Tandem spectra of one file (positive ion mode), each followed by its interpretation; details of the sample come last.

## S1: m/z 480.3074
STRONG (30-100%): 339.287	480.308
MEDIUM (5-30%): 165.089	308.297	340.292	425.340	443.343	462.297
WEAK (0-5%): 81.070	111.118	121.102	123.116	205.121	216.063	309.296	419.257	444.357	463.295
Fragments: 462.297 C23H45NO6P+, 339.287 C21H39O3+, 216.063 C5H15NO6P+, 205.121 C13H17O2+, 165.089 C10H13O2+. LPE 18:1, C23H46NO7P, [M+H]+; lysophosphatidylethanolamine by its class-specific fragments. It comes off at 7.4 min.

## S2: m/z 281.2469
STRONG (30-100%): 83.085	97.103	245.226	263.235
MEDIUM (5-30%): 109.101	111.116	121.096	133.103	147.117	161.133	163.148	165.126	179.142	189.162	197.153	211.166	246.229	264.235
Composition C18H33O2+; not identified further. It comes off at 7.5 min.

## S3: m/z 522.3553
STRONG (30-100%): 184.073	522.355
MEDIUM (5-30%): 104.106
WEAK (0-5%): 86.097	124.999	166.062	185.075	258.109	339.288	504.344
lysophosphatidylcholine; LPC 18:1; C26H52NO7P; [M+H]+. It comes off at 7.5 min.

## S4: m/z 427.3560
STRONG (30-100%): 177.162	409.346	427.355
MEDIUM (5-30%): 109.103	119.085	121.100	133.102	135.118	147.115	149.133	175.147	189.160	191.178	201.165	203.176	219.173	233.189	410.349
Composition C29H47O2+; not identified further. It comes off at 8.1 min.

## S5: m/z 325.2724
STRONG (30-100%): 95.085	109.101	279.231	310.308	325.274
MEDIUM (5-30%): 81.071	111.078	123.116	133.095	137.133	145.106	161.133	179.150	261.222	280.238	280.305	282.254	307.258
Main product ions: 279.231 C18H31O2+, 109.101 C8H13+, 95.085 C7H11+. Composition C20H37O3+; not identified further. It comes off at 7.6 min.

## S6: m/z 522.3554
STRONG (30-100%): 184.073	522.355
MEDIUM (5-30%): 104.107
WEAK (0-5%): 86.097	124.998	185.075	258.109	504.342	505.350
lysophosphatidylcholine; LPC 18:1; C26H52NO7P; [M+H]+. Double-bond position and branching are not determined. It comes off at 7.5 min.

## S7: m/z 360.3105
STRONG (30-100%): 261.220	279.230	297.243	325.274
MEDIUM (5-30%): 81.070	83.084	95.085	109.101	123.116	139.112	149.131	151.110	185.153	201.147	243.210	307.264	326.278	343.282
Likely formula C20H38O4 ([M+NH4]+, ion C20H42NO4+). Likely class: Fatty Acyls. It comes off at 7.6 min.

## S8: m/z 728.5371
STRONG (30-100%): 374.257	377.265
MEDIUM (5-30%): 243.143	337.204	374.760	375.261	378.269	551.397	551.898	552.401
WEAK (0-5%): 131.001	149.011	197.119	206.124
Unknown. It comes off at 8.7 min.

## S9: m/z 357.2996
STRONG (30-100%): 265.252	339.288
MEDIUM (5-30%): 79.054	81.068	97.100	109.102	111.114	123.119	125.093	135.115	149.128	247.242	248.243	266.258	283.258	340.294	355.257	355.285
Likely formula C21H40O4 ([M+H]+, ion C21H41O4+). Likely class: Glycerolipids. It comes off at 9.4 min.

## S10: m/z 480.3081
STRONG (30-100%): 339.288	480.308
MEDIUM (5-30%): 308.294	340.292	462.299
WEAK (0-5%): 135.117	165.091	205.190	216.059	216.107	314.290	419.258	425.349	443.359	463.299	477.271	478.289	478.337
[M+H]+ of LPE 18:1, C23H46NO7P (rule-based lipid annotation). It comes off at 7.4 min.

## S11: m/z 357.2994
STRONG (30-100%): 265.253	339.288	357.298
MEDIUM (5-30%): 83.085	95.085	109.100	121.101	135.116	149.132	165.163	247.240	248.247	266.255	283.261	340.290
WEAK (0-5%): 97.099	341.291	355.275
The precursor loses H2O (water) to 339.288. C21H40O4, seen as [M+H]+: MG 18:1. Belongs to monoacylglycerol. It comes off at 9.4 min.

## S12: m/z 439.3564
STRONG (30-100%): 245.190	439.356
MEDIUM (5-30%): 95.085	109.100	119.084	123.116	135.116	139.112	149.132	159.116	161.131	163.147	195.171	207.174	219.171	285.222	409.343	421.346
Composition C30H47O2+; not identified further. It comes off at 8.5 min.

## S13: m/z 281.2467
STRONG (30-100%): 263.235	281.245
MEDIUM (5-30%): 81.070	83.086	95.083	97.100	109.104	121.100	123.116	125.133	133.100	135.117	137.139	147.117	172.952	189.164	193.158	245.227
Composition C18H33O2+; not identified further. It comes off at 7.4 min.

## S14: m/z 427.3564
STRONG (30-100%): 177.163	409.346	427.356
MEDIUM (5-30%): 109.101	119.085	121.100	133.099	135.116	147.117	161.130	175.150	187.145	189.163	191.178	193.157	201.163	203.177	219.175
Composition C29H47O2+; not identified further. It comes off at 8.1 min.

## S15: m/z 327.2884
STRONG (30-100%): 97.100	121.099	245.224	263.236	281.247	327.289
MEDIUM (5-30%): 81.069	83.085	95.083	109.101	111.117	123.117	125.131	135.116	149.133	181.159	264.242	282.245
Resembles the [M+H]+ spectrum of FA 18:1 ethyl ester (m/z 311.2945); the precursor differs by +O. 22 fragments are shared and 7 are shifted. Likely C20H38O3, observed as [M+H]+. The scaffold is a hypothesis. It comes off at 9.3 min.

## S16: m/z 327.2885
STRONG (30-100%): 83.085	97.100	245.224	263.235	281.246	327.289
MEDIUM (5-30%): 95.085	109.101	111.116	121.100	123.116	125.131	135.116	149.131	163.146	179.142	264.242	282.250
Assigned ions: 281.246 C18H33O2+, 263.235 C18H31O+. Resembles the [M+H]+ spectrum of FA 18:2 ethyl ester (m/z 309.2788); the precursor differs by +H2O. (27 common, 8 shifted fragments) That gives C20H39O3+. Probably water added: a hydrated form, or a less dehydrated ion of the same compound; the site is not known. The link is tentative. It comes off at 9.3 min.

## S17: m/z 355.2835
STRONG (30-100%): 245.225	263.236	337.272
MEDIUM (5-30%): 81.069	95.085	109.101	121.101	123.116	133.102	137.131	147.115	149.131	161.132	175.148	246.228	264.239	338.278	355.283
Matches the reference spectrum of MG 18:2: C21H38O4, ion [M+H]+. Belongs to monoacylglycerol. It comes off at 8.7 min.

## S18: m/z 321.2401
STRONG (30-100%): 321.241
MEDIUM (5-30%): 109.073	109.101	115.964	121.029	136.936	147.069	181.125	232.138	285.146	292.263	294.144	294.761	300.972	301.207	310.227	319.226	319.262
No annotation. It comes off at 7.5 min.

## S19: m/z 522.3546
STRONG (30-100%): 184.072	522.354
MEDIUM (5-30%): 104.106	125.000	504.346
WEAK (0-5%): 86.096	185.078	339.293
Lipid: LPC 18:1 (C26H52NO7P, [M+H]+). It comes off at 7.5 min.

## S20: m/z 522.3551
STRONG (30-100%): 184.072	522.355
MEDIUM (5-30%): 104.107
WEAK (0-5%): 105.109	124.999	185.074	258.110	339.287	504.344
LPC 18:1, C26H52NO7P, [M+H]+; lysophosphatidylcholine by its class-specific fragments. It comes off at 7.5 min.

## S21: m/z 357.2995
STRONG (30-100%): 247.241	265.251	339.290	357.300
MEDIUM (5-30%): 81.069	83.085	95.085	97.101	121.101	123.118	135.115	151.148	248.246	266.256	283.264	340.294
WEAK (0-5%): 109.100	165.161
Main product ions: 265.251 C18H33O+, 247.241 C18H31+, 135.115 C10H15+. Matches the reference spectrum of MG 18:1: C21H40O4, ion [M+H]+. Belongs to monoacylglycerol. It comes off at 9.4 min.

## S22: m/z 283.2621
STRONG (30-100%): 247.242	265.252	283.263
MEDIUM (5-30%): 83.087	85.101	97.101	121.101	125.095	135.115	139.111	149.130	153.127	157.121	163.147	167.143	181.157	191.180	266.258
Composition C18H35O2+; not identified further. It comes off at 8.1 min.

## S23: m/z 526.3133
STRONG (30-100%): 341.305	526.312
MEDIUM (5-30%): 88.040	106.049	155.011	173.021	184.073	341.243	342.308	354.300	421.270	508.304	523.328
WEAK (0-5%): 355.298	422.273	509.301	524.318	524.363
Lipid LPS 18:0 (C24H48NO9P, [M+H]+); chains and positions are not fixed. It comes off at 8.1 min.

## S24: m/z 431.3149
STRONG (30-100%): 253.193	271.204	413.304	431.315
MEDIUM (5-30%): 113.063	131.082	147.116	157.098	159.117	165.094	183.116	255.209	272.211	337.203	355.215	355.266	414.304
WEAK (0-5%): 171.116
Likely formula C27H42O4 ([M+H]+, ion C27H43O4+). Likely class: Steroids and steroid derivatives. It comes off at 7.4 min.

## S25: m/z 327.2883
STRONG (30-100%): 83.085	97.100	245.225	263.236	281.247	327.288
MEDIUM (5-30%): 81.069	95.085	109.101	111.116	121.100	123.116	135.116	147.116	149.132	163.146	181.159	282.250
Main product ions: 281.247 C18H33O2+, 263.236 C18H31O+, 245.225 C18H29+, 97.100 C7H13+, 95.085 C7H11+, 83.085 C6H11+. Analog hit: FA 18:2 ethyl ester | [M+H]+ | delta +18.0106 | +H2O. (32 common, 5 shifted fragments) Ion formula C20H39O3+. Most simply water added: a hydrated form, or a less dehydrated ion of the same compound, position undetermined. Treat the relationship as a lead only. It comes off at 9.3 min.

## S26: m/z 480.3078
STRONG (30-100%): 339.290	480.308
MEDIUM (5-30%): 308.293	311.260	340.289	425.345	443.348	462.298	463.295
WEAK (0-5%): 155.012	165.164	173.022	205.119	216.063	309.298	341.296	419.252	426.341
Lipid: LPE 18:1 (C23H46NO7P, [M+H]+). It comes off at 7.4 min.

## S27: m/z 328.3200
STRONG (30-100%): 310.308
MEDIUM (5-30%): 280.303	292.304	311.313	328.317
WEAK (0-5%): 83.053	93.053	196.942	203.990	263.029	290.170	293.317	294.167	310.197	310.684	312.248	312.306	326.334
Composition C20H42NO2+; not identified further. It comes off at 7.5 min.
Chance of each structure for C20H41NO2 [M+H]+: N,N-Dimethylsphingosine, CCCCCCCCCCCCCC=CC(O)C(CO)N(C)C 0.16 | other 0.84

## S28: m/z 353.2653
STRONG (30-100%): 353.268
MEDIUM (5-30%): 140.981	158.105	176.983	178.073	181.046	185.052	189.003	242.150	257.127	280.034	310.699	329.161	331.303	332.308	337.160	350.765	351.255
No annotation. It comes off at 9.2 min.

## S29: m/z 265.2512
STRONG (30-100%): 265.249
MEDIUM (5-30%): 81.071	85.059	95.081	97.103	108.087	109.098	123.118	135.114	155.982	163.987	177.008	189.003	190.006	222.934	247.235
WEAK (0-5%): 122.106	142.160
Unassigned. It comes off at 9.4 min.

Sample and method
Sample origin: Mus musculus
Instrument: maXis
Sample: material: feces; treatment: control with PIC
Title: CalTech murine model autism study
Keywords: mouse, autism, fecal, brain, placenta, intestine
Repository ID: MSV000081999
